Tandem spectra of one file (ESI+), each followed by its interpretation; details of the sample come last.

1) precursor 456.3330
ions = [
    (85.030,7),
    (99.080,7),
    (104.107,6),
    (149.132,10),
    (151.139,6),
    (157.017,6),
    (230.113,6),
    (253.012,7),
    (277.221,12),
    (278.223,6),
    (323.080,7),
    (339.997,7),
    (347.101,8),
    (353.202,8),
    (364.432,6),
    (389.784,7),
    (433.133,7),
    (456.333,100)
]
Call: [M+H]+ of CAR 18:2;O2, C25H45NO6 (rule-based lipid annotation). The places of the oxygens and of any double bond are not determined. RT 421 s.
Peaks: 85.030: C4H5O2+; 99.080: C6H11O+; 104.107: C5H14NO+; 456.333: precursor

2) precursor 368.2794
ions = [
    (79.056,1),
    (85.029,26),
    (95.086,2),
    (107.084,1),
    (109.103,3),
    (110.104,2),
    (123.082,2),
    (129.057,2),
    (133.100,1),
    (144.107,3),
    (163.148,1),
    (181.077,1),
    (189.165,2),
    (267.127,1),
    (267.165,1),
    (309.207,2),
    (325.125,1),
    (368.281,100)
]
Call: Ion formula C21H38NO4+; adduct and structure open. Likely class: Fatty Acyls. RT 427 s.
Peaks: 85.029: C4H5O2+; 95.086: C7H11+; 123.082: C8H11O+; 163.148: C12H19+; 189.165: C14H21+ loss of C7H17NO4; 309.207: C18H29O4+ loss of C3H9N; 368.281: precursor

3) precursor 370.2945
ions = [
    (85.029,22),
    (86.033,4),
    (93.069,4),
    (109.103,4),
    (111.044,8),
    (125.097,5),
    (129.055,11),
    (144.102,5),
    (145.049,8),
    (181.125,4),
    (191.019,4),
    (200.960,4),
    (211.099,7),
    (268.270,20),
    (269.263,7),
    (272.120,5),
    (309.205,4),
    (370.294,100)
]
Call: CAR 14:1, C21H39NO4, [M+H]+; acylcarnitine by its class-specific fragments. RT 452 s.
Peaks: 85.029: C4H5O2+; 111.044: C6H7O2+; 125.097: C8H13O+; 129.055: C6H9O3+; 144.102: C7H14NO2+; 370.294: precursor

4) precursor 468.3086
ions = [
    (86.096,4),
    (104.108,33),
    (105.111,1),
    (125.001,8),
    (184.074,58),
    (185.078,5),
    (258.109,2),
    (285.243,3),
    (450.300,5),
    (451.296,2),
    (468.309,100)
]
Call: [M+H]+ of LPC 14:0, C22H46NO7P (rule-based lipid annotation). RT 457 s.
Peaks: 86.096: C5H12N+; 104.108: C5H14NO+; 125.001: C2H6O4P+; 184.074: C5H15NO4P+; 285.243: C17H33O3+ loss of C5H14NO4P; 450.300: C22H45NO6P+ loss of H2O; 468.309: precursor

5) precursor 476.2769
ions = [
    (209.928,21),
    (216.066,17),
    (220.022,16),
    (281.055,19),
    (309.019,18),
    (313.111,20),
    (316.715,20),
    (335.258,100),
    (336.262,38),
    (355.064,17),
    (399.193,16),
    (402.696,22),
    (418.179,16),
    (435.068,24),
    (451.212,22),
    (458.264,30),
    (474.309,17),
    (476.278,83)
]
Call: Level 3: LPE 18:3 | C23H42NO7P | [M+H]+. RT 462 s.
Peaks: 216.066: C12H10NO3+; 399.193: C20H32O6P+ loss of C3H11NO; 476.278: precursor

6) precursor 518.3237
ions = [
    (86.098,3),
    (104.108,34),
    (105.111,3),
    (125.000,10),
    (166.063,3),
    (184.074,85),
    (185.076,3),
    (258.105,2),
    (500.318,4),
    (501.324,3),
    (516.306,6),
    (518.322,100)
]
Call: LPC 18:3, C26H48NO7P, [M+H]+; lysophosphatidylcholine by its class-specific fragments. RT 463 s.
Peaks: 104.108: C5H14NO+; 125.000: C2H6O4P+; 184.074: C5H15NO4P+; 500.318: C26H47NO6P+ loss of H2O; 518.322: precursor

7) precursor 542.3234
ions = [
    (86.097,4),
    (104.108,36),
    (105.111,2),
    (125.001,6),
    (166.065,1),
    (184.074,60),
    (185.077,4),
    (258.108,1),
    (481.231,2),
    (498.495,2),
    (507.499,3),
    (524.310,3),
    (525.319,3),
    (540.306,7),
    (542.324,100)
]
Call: lysophosphatidylcholine; LPC 20:5; C28H48NO7P; [M+H]+. The chain is known only by its carbons and double bonds. RT 468 s.
Peaks: 86.097: C5H12N+; 104.108: C5H14NO+; 125.001: C2H6O4P+; 184.074: C5H15NO4P+; 542.324: precursor

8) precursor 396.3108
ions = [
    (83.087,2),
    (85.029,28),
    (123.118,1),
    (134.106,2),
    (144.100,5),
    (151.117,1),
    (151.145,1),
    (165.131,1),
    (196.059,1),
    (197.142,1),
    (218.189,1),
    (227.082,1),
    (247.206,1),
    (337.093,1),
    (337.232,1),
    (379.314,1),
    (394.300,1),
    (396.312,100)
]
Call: Ion formula C23H42NO4+; adduct and structure open. Likely class: Fatty Acyls. RT 469 s.
Peaks: 85.029: C4H5O2+; 123.118: C9H15+; 396.312: precursor

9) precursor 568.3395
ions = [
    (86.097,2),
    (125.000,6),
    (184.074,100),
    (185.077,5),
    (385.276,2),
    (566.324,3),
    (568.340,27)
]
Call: Ion formula C30H51NO7P+; adduct and structure open. RT 485 s.
Peaks: 125.000: C2H6O4P+; 184.074: C5H15NO4P+; 568.340: precursor

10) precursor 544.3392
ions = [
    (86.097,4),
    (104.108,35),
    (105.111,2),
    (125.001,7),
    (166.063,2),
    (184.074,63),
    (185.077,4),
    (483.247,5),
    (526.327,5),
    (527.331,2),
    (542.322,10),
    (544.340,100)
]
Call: Fragments are those of a lysophosphatidylcholine. Mass fits LPC 20:4, C28H50NO7P, as [M+H]+. Double-bond position and branching are not determined. RT 492 s.
Peaks: 86.097: C5H12N+; 104.108: C5H14NO+; 125.001: C2H6O4P+; 184.074: C5H15NO4P+; 544.340: precursor

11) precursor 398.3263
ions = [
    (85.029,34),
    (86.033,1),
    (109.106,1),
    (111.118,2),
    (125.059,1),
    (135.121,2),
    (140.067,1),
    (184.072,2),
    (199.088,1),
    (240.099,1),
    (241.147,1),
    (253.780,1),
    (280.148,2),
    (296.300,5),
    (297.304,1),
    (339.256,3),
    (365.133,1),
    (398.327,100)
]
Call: acylcarnitine; CAR 16:1; C23H43NO4; [M+H]+. Double-bond position and branching are not determined. RT 496 s.
Peaks: 85.029: C4H5O2+; 111.118: C8H15+; 339.256: C20H35O4+ loss of C3H9N; 398.327: precursor

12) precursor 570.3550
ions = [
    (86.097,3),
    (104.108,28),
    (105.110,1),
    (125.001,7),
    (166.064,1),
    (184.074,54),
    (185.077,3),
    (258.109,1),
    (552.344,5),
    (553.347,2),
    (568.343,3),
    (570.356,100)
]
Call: [M+H]+ of LPC 22:5, C30H52NO7P (rule-based lipid annotation). The chain is known only by its carbons and double bonds. RT 500 s.
Peaks: 86.097: C5H12N+; 104.108: C5H14NO+; 125.001: C2H6O4P+; 184.074: C5H15NO4P+; 570.356: precursor

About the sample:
Sample origin: Mus musculus
Acquired on: maXis 4G
Preparation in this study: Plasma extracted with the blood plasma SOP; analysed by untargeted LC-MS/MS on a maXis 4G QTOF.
Sample: group: germ-free mouse
Dataset: Nobel twin study blood plasma
MassIVE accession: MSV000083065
